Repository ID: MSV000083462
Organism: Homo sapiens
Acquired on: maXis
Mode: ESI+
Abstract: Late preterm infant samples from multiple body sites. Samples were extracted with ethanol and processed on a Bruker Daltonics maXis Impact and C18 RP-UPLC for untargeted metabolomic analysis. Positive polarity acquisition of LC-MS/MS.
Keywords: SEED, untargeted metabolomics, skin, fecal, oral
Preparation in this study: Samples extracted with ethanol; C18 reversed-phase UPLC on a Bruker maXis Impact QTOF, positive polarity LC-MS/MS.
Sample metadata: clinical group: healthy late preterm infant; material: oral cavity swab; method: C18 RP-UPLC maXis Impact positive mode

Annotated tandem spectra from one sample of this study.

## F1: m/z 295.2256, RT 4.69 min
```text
79.055,3203 [C6H7+]
81.071,6230 [C6H9+]
83.086,2192 [C6H11+]
91.054,3589 [C7H7+]
93.070,5205 [C7H9+]
95.049,2477 [C6H7O+]
95.086,4885 [C7H11+]
97.100,1920 [C7H13+ (C11H18O3 lost)]
105.069,4678 [C8H9+ (C10H22O3 lost)]
107.085,4585 [C8H11+ (C10H20O3 lost)]
109.064,1738 [C7H9O+ (C11H22O2 lost)]
109.101,3892 [C8H13+ (C10H18O3 lost)]
111.080,2603 [C7H11O+ (C11H20O2 lost)]
119.084,4312 [C9H11+ (C9H20O3 lost)]
121.101,3792 [C9H13+ (C9H18O3 lost)]
125.096,3252 [C8H13O+ (C10H18O2 lost)]
133.100,4546 [C10H13+ (C8H18O3 lost)]
135.117,2554 [C10H15+ (C8H16O3 lost)]
145.100,2100 [C11H13+ (C7H18O3 lost)]
147.116,4927 [C11H15+ (C7H16O3 lost)]
149.094,1777 [C10H13O+ (C8H18O2 lost)]
149.132,1772 [C11H17+ (C7H14O3 lost)]
151.111,10000 [C10H15O+ (C8H16O2 lost)]
161.132,1987 [C12H17+ (C6H14O3 lost)]
163.112,5000 [C11H15O+ (C7H16O2 lost)]
165.127,4060 [C11H17O+ (C7H14O2 lost)]
179.142,2402 [C12H19O+ (C6H12O2 lost)]
277.214,4731 [C18H29O2+ (H2O lost)]
```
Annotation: Composition C18H31O3+; not identified further. Confidence 1.00.

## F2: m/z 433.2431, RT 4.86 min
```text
83.086,522 [C6H11+]
97.101,1768 [C7H13+]
107.085,443 [C8H11+]
125.095,4927 [C8H13O+]
126.098,321
135.080,394
143.106,358
153.090,667 [C9H13O2+]
171.100,2462 [C9H15O3+]
172.104,270
189.111,3787 [C9H17O4+]
190.115,355
227.126,10000 [C12H19O4+]
228.130,1157
245.137,5073 [C12H21O5+ (C9H16O4 lost)]
246.140,698
397.221,1371 [C21H33O7+ (2 H2O lost)]
398.225,338
415.231,1997 [C21H35O8+ (H2O lost)]
416.234,472
```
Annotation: Tentative composition C21H37O9+.

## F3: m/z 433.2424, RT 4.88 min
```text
83.086,571 [C6H11+]
97.101,2273 [C7H13+]
107.085,829 [C8H11+]
125.095,5518 [C8H13O+]
126.099,439
135.080,508 [C9H11O+]
143.106,399
153.090,702 [C9H13O2+]
171.101,2739 [C9H15O3+]
172.104,261
189.111,4221 [C9H17O4+]
190.114,360
227.126,10000 [C12H19O4+]
228.130,1167
245.137,5107 [C12H21O5+ (C9H16O4 lost)]
246.141,667
397.220,1151 [C21H33O7+ (2 H2O lost)]
398.225,219
415.232,1733 [C21H35O8+ (H2O lost)]
416.235,324
```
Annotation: Tentative composition C21H37O9+.

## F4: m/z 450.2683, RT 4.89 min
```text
97.101,1484 [C7H13+]
107.085,545 [C8H11+]
109.101,285
125.095,3904 [C8H13O+]
126.100,397
135.080,473 [C9H11O+]
143.107,275
153.090,607 [C9H13O2+]
171.100,2482 [C9H15O3+]
189.111,3784 [C9H17O4+]
190.115,390
227.126,10000 [C12H19O4+]
228.131,1249
229.132,200
241.143,229
245.067,374
245.137,5977 [C12H21O5+]
246.141,697
263.079,569
301.095,294
319.102,237
397.221,1704 [C21H33O7+ (2 H2O + NH3 lost)]
398.228,413
415.233,2339 [C21H35O8+ (H2O + NH3 lost)]
416.234,538
433.257,231
447.235,579
```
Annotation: Tentative composition C21H40NO9+.

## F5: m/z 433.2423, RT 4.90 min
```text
79.055,242
81.071,232
83.086,905 [C6H11+]
97.101,2837 [C7H13+]
107.085,931 [C8H11+]
125.095,5649 [C8H13O+]
126.099,511
135.079,609 [C9H11O+]
143.106,418 [C8H15O2+]
153.090,703 [C9H13O2+]
171.101,2725 [C9H15O3+]
172.104,211
189.111,4294 [C9H17O4+]
190.115,395
227.126,10000 [C12H19O4+]
228.130,1155
245.137,5195 [C12H21O5+ (C9H16O4 lost)]
246.141,563
397.221,1063 [C21H33O7+ (2 H2O lost)]
398.226,248
415.231,1586 [C21H35O8+ (H2O lost)]
416.236,271
```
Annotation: Tentative composition C21H37O9+.

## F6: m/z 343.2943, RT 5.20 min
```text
95.084,201
105.033,1754 [C7H5O+]
163.074,1925 [C10H11O2+ (C9H28N2O lost)]
164.079,266
183.174,620 [C12H23O+ (C7H16N2O2 lost)]
240.231,10000 [C15H30NO+ (C4H9NO2 lost)]
241.235,1565
```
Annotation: Composition C19H39N2O3+; not identified further. Confidence 1.00.

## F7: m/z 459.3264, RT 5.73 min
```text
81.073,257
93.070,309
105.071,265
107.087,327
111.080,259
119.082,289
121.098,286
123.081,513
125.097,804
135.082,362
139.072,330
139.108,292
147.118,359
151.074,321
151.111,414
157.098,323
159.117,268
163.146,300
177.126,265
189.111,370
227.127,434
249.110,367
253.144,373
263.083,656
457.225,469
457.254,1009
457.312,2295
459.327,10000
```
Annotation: No annotation.

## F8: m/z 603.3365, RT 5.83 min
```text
97.101,1123 [C7H13+]
107.085,346
125.095,3335 [C8H13O+]
126.099,317
135.080,301
143.106,317
153.090,1442 [C9H13O2+]
171.100,2766 [C9H15O3+]
172.104,302
189.111,4722 [C9H17O4+]
190.114,420
227.126,10000 [C12H19O4+]
228.130,1300
245.137,1057 [C12H21O5+]
305.173,262
379.211,940 [C21H31O6+]
380.214,257
397.221,6045 [C21H33O7+]
398.224,1404
415.231,6426 [C21H35O8+ (C9H16O4 lost)]
416.234,1527
417.237,275
549.304,659 [C30H45O9+ (3 H2O lost)]
550.309,253
567.315,1229 [C30H47O10+ (2 H2O lost)]
568.320,398
585.325,1449 [C30H49O11+ (H2O lost)]
586.328,523
```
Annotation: Composition C30H51O12+; not identified further. This ion alone may not settle the call. Confidence 0.90.

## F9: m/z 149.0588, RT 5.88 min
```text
77.039,2090 [C6H5+ (C3H4O2 lost)]
91.054,574 [C7H7+ (C2H2O2 lost)]
95.050,2908 [C6H7O+ (C3H2O lost)]
105.034,10000 [C7H5O+ (C2H4O lost)]
106.043,514
149.059,1094 [precursor]
```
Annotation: Composition C9H9O2+; not identified further. Confidence 0.99.
Possible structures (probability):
2-Hydroxyethyl benzoate, O=C(OCCO)c1ccccc1 as [M+H-H2O]+ (0.24)
Vinyl benzoate, C=COC(=O)c1ccccc1 as [M+H]+ (0.16)
not listed (0.60)

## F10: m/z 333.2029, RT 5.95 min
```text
81.070,217
95.052,267
95.085,242
105.033,2537 [C7H5O+]
109.100,288
113.097,240
133.099,240
149.059,10000 [C9H9O2+ (C9H21NaO2 lost)]
150.060,978
151.111,215
197.011,256
215.024,379
247.085,490
331.187,1694
333.200,934 [precursor]
```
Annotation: Composition C18H30NaO4+; not identified further. This ion alone may not settle the call. Confidence 0.96.

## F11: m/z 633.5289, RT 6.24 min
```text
83.086,840 [C6H11+]
95.085,867 [C7H11+]
97.102,1050 [C7H13+]
109.100,1091 [C8H13+]
125.096,1016 [C8H13O+]
141.127,1611 [C9H17O+]
149.059,2605 [C9H9O2+]
151.111,884 [C10H15O+]
153.127,910 [C10H17O+]
155.142,1855 [C10H19O+]
165.126,895 [C11H17O+]
171.100,963 [C9H15O3+]
179.178,836 [C13H23+]
227.126,2014 [C12H19O4+]
235.240,908 [C17H31+]
245.225,2505 [C18H29+]
253.251,1869 [C17H33O+]
255.157,876 [C14H23O4+]
263.236,3372 [C18H31O+]
279.230,2839 [C18H31O2+]
281.246,6919 [C18H33O2+]
282.249,1133
297.241,1149 [C18H33O3+]
299.256,10000 [C18H35O3+]
300.260,2207
337.102,1752
425.254,1287
631.350,1438
```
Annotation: Composition C36H73O8+; not identified further. Class: Fatty Acyls. Confidence 0.99.

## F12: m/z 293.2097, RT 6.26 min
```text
79.055,515 [C6H7+]
81.034,418 [C5H5O+]
81.070,872 [C6H9+]
91.054,519 [C7H7+]
93.069,689 [C7H9+]
95.048,2021 [C6H7O+ (C12H22O2 lost)]
95.084,689 [C7H11+ (C11H18O3 lost)]
105.069,775 [C8H9+ (C10H20O3 lost)]
107.049,500 [C7H7O+ (C11H22O2 lost)]
119.084,748 [C9H11+ (C9H18O3 lost)]
121.064,1027 [C8H9O+ (C10H20O2 lost)]
121.100,434 [C9H13+ (C9H16O3 lost)]
123.081,585 [C8H11O+ (C10H18O2 lost)]
133.102,616 [C10H13+ (C8H16O3 lost)]
135.080,461 [C9H11O+ (C9H18O2 lost)]
135.116,693 [C10H15+ (C8H14O3 lost)]
145.100,387 [C11H13+ (C7H16O3 lost)]
149.094,1111 [C10H13O+ (C8H16O2 lost)]
151.110,5254 [C10H15O+ (C8H14O2 lost)]
152.113,910
163.112,515 [C11H15O+ (C7H14O2 lost)]
165.090,387 [C10H13O2+ (C8H16O lost)]
177.126,778 [C12H17O+ (C6H12O2 lost)]
179.142,1100 [C12H19O+ (C6H10O2 lost)]
215.023,767
223.134,410 [C13H19O3+ (C5H10 lost)]
247.202,519 [C17H27O+ (CH2O2 lost)]
293.209,10000 [precursor]
```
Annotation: Composition C18H29O3+; not identified further. Confidence 1.00.

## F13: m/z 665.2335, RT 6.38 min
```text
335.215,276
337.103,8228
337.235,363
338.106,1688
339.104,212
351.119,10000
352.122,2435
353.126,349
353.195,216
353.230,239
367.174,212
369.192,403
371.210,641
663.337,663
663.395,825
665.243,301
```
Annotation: No confident match or formula.

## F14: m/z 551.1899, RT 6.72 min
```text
105.033,1356 [C7H5O+]
149.059,10000 [C9H9O2+]
150.062,1044
163.074,378
193.084,819 [C11H13O3+]
333.093,544 [C17H17O7+]
548.382,706
549.302,312
549.355,404
```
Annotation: Likely formula C30H30O10 ([M+H]+, ion C30H31O10+). Confidence 0.96.
Possible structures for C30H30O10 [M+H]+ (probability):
O=C(OCCOCCOC(=O)c1ccccc1C(=O)OCCOCCOC(=O)c1ccccc1)c1ccccc1 (in silico) (0.22)
not listed (0.78)

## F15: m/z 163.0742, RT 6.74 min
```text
77.040,2139 [C6H5+ (C4H6O2 lost)]
95.049,3071 [C6H7O+ (C4H4O lost)]
105.034,10000 [C7H5O+ (C3H6O lost)]
106.038,975
```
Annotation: Composition C10H11O2+; not identified further. Confidence 0.99.
Possible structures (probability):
Benzoylacetone, CC(=O)CC(=O)c1ccccc1 as [M+H]+ (0.30)
2-hydroxypropyl benzoate, CC(O)COC(=O)c1ccccc1 as [M+H-H2O]+ (0.05)
Allyl benzoate, C=CCOC(=O)c1ccccc1 as [M+H]+ (0.04)
not listed (0.61)

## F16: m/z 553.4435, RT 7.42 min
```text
71.088,487
85.103,1580
87.047,400
89.062,7012
90.066,349
99.119,689
111.118,376
113.134,289
117.092,278
127.151,536
133.088,10000
134.092,656
177.115,3733
183.213,667
195.125,312
221.144,490
239.153,330
283.181,297
318.212,391
318.712,278
327.210,421 [C13H31N2O7+]
333.191,278
340.225,541
340.727,391
362.240,522
362.743,292
371.237,745 [C15H35N2O8+ (C13H26 lost)]
384.254,321
```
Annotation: Composition C28H61N2O8+; not identified further. This ion alone may not settle the call. Confidence 0.91.

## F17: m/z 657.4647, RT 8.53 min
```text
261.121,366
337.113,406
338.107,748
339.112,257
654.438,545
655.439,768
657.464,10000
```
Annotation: Not annotated.

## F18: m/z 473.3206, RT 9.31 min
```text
249.069,2103
250.071,214
305.131,5029 [C17H22O3P+ (C12H24 lost)]
306.134,737
337.108,324
361.195,10000 [C21H30O3P+ (C8H16 lost)]
362.196,2382
363.202,332
417.258,2396
418.263,657
473.318,399 [precursor]
```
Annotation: Likely formula C29H45O3P ([M+H]+, ion C29H46O3P+). Confidence 0.94.
Possible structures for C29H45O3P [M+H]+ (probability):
CC(C)(C)c1ccc(OP(C)(=O)Oc2ccc(C(C)(C)C)cc2C(C)(C)C)c(C(C)(C)C)c1 (0.25)
bis(2,4-ditert-butylphenyl) methyl phosphite, COP(Oc1ccc(C(C)(C)C)cc1C(C)(C)C)Oc1ccc(C(C)(C)C)cc1C(C)(C)C (0.14)
Cc1cc(C(C)(C)C)c(OP(O)Oc2ccc(C(C)(C)C)cc2C(C)(C)C)c(C(C)(C)C)c1 (0.11)
not listed (0.50)

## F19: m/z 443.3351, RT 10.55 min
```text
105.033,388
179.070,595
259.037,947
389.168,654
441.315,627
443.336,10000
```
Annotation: No confident match or formula.

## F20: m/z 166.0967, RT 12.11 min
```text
83.061,1517 [C4H7N2+ (C4H5NO lost)]
107.059,395
108.058,371
121.075,587 [C7H9N2+ (CH3NO lost)]
122.075,803
123.090,1198 [C7H11N2+ (HNCO lost)]
124.086,10000 [C6H10N3+ (C2H2O lost)]
125.082,967
126.071,357
136.098,460
148.085,399
149.070,751 [C8H9N2O+ (NH3 lost)]
149.104,418
164.080,362
```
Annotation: Likely formula C8H11N3O ([M+H]+, ion C8H12N3O+). Confidence 0.85.
Possible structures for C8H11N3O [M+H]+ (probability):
N-(2,5-dimethylpyrimidin-4-yl)acetamide, CC(=O)Nc1nc(C)ncc1C (in silico) (0.09)
CC(=O)Nc1cnc(C)nc1C (in silico) (0.04)
CC(=O)Nc1nc(C)cnc1C (in silico) (0.04)
not listed (0.83)

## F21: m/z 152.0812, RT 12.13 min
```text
83.060,1215 [C4H7N2+ (C3H3NO lost)]
92.053,1686
96.081,1958 [C6H10N+ (CN2O lost)]
107.072,1414
109.075,4941 [C6H9N2+ (HNCO lost)]
110.071,10000 [C5H8N3+ (C2H2O lost)]
111.090,1476
122.083,1644
123.068,827
123.092,1005
124.086,3801 [C6H10N3+ (CO lost)]
125.108,1675
135.091,3560
136.098,2690
150.084,796
152.085,1141
```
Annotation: Likely formula C7H9N3O ([M+H]+, ion C7H10N3O+). Confidence 0.90.
Possible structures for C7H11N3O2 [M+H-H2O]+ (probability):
1-Methyl-L-histidine, Cn1cnc(CC(N)C(=O)O)c1 (0.17)
not listed (0.83)
